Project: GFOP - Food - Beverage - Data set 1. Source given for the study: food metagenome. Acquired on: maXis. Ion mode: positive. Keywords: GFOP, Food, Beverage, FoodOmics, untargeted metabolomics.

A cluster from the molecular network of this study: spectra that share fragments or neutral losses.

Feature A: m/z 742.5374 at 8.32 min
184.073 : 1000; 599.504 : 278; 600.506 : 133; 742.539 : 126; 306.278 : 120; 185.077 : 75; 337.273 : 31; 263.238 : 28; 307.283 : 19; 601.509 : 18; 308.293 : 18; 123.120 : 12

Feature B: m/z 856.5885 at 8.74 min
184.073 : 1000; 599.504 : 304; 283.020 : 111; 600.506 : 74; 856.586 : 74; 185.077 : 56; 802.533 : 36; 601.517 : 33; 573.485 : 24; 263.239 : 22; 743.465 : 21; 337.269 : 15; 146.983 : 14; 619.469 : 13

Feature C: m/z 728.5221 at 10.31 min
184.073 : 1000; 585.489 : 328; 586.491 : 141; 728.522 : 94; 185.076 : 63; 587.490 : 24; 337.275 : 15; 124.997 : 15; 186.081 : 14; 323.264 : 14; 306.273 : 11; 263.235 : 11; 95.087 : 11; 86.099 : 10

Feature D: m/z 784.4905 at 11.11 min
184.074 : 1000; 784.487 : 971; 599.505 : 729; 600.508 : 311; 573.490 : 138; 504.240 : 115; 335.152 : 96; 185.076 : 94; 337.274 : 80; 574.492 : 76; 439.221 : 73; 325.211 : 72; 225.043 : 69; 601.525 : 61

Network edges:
B - A: 114.051 (+C9H6)
B - D: 72.098 (+C5H12)
A - C: 14.015 (+CH2)

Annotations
B: PC 42:9, C50H82NO8P, [M+H]+; phosphatidylcholine by its class-specific fragments.
A: The ion is C41H77NO8P+. Likely class: Glycerophospholipids.
D: The ion is best explained as C45H71NO8P+.
C: Lipid: PC 32:3 (C40H74NO8P, [M+H]+).
